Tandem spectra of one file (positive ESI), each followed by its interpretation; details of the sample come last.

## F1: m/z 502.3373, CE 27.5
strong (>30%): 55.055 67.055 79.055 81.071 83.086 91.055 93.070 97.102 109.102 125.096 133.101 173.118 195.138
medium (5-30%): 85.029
Likely formula C26H44O8 ([M+NH4]+, ion C26H48NO8+). Estimated probability 0.92.
Annotated peaks: 55.055 C4H7+; 67.055 C5H7+; 79.055 C6H7+; 81.071 C6H9+; 83.086 C6H11+; 85.029 C4H5O2+; 91.055 C7H7+; 93.070 C7H9+; 97.102 C7H13+; 109.102 C8H13+; 125.096 C8H13O+; 133.101 C10H13+; 173.118 C9H17O3+; 195.138 C12H19O2+

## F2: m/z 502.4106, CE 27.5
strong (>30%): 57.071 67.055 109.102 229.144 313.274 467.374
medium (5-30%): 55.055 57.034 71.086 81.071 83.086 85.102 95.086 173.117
Ion formula probably C28H56NO6+.
Annotated peaks: 55.055 C4H7+; 57.034 C3H5O+; 57.071 C4H9+; 67.055 C5H7+; 71.086 C5H11+; 81.071 C6H9+; 83.086 C6H11+; 85.102 C6H13+; 95.086 C7H11+; 109.102 C8H13+; 173.117 C9H17O3+; 229.144 C12H21O4+; 313.274 C19H37O3+; 467.374 C28H51O5+ (H2O + NH3 lost)

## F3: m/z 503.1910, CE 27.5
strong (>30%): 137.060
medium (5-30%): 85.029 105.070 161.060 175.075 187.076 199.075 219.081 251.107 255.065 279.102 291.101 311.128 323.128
Ion formula C26H31O10+; adduct and structure open. Likely class: 2-arylbenzofuran flavonoids. Estimated probability 1.00.
Annotated peaks: 85.029 C4H5O2+; 105.070 C8H9+; 137.060 C8H9O2+; 161.060 C10H9O2+; 175.075 C11H11O2+; 187.076 C12H11O2+; 199.075 C13H11O2+; 219.081 C16H11O+; 251.107 C17H15O2+; 255.065 C15H11O4+; 279.102 C18H15O3+; 311.128 C19H19O4+; 323.128 C20H19O4+

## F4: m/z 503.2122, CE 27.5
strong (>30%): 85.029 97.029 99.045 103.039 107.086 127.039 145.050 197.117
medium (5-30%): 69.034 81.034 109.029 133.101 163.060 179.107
Likely formula C23H34O12 ([M+H]+, ion C23H35O12+). Likely class: Saccharolipids. Estimated probability 0.86.
Annotated peaks: 69.034 C4H5O+; 81.034 C5H5O+; 85.029 C4H5O2+; 97.029 C5H5O2+; 99.045 C5H7O2+; 103.039 C4H7O3+; 107.086 C8H11+; 109.029 C6H5O2+; 127.039 C6H7O3+; 133.101 C10H13+; 145.050 C6H9O4+; 163.060 C6H11O5+; 179.107 C11H15O2+; 197.117 C11H17O3+

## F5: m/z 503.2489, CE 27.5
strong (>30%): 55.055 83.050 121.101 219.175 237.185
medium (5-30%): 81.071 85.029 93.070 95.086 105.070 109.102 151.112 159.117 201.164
Ion formula C24H39O11+; adduct and structure open. Estimated probability 0.99.
Annotated peaks: 55.055 C4H7+; 81.071 C6H9+; 83.050 C5H7O+; 85.029 C4H5O2+; 93.070 C7H9+; 95.086 C7H11+; 105.070 C8H9+; 109.102 C8H13+; 121.101 C9H13+; 151.112 C10H15O+; 159.117 C12H15+; 201.164 C15H21+; 219.175 C15H23O+; 237.185 C15H25O2+

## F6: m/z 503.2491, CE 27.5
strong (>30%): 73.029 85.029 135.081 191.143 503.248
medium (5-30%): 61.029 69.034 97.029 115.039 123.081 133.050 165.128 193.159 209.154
Ion formula C24H39O11+; adduct and structure open. Estimated probability 0.99.
Annotated peaks: 61.029 C2H5O2+; 69.034 C4H5O+; 73.029 C3H5O2+; 85.029 C4H5O2+; 97.029 C5H5O2+; 115.039 C5H7O3+; 123.081 C8H11O+; 133.050 C5H9O4+; 135.081 C9H11O+; 165.128 C11H17O+; 191.143 C13H19O+; 193.159 C13H21O+; 209.154 C13H21O2+; 503.248 precursor

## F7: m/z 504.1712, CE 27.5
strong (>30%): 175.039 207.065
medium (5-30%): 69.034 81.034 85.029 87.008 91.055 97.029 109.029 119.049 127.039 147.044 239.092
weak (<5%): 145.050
Likely formula C21H26O13 ([M+NH4]+, ion C21H30NO13+). Estimated probability 0.83.
Annotated peaks: 69.034 C4H5O+; 81.034 C5H5O+; 85.029 C4H5O2+; 87.008 C3H3O3+; 91.055 C7H7+; 97.029 C5H5O2+; 109.029 C6H5O2+; 119.049 C8H7O+; 127.039 C6H7O3+; 145.050 C6H9O4+; 147.044 C9H7O2+; 175.039 C10H7O3+; 207.065 C11H11O4+; 239.092 C12H15O5+

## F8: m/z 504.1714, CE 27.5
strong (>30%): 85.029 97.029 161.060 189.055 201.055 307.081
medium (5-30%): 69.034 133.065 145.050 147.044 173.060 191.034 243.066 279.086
Ion formula C21H30NO13+; adduct and structure open. Estimated probability 0.99.
Annotated peaks: 69.034 C4H5O+; 85.029 C4H5O2+; 97.029 C5H5O2+; 133.065 C9H9O+; 145.050 C6H9O4+; 147.044 C9H7O2+; 161.060 C10H9O2+; 173.060 C11H9O2+; 189.055 C11H9O3+; 191.034 C10H7O4+; 201.055 C12H9O3+; 243.066 C14H11O4+; 279.086 C14H15O6+; 307.081 C15H15O7+

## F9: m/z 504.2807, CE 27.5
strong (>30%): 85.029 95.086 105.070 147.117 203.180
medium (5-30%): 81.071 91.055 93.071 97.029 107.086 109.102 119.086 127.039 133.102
Likely formula C24H38O10 ([M+NH4]+, ion C24H42NO10+). Likely class: Prenol lipids. Estimated probability 0.98.
Annotated peaks: 81.071 C6H9+; 85.029 C4H5O2+; 91.055 C7H7+; 93.071 C7H9+; 95.086 C7H11+; 97.029 C5H5O2+; 105.070 C8H9+; 107.086 C8H11+; 109.102 C8H13+; 119.086 C9H11+; 127.039 C6H7O3+; 133.102 C10H13+; 147.117 C11H15+; 203.180 C15H23+

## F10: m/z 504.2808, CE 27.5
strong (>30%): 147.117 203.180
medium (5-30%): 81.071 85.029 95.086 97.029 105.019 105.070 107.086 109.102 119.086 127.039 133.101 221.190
Likely formula C24H38O10 ([M+NH4]+, ion C24H42NO10+). Likely class: Prenol lipids. Estimated probability 0.97.
Annotated peaks: 81.071 C6H9+; 85.029 C4H5O2+; 95.086 C7H11+; 97.029 C5H5O2+; 105.019 C3H5O4+; 105.070 C8H9+; 107.086 C8H11+; 109.102 C8H13+; 119.086 C9H11+; 127.039 C6H7O3+; 133.101 C10H13+; 147.117 C11H15+; 203.180 C15H23+; 221.190 C15H25O+

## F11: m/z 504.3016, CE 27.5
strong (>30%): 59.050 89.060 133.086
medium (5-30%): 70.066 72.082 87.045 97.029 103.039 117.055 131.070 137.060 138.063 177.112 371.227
Likely formula C21H42O12 ([M+NH4]+, ion C21H46NO12+). Likely class: Carboxylic acids and derivatives. Estimated probability 0.93.
Annotated peaks: 59.050 C3H7O+; 87.045 C4H7O2+; 89.060 C4H9O2+; 97.029 C5H5O2+; 103.039 C4H7O3+; 117.055 C5H9O3+; 131.070 C6H11O3+; 133.086 C6H13O3+; 137.060 C8H9O2+; 177.112 C8H17O4+
Candidates for C21H42O12 [M+NH4]+, with the chance of each: O=C(O)CCOCCOCCOCCOCCOCCOCCOCCOCCOCCO 30%; COC(=O)COCCOCCOCCOCCOCCOCCOCCOCCOCCO 22%; none of these 48%

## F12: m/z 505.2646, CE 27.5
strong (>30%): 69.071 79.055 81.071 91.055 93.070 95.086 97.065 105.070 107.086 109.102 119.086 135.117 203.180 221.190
Ion formula C24H41O11+; adduct and structure open. Estimated probability 1.00.
Annotated peaks: 69.071 C5H9+; 79.055 C6H7+; 81.071 C6H9+; 91.055 C7H7+; 93.070 C7H9+; 95.086 C7H11+; 97.065 C6H9O+; 105.070 C8H9+; 107.086 C8H11+; 109.102 C8H13+; 119.086 C9H11+; 135.117 C10H15+; 203.180 C15H23+

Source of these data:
Source given for the study: Pterocarpus macrocarpus
Instrument: Q Exactive
Study: Reference metabolome of Pterocarpus macrocarpus, several tissues, redundant spectra removed
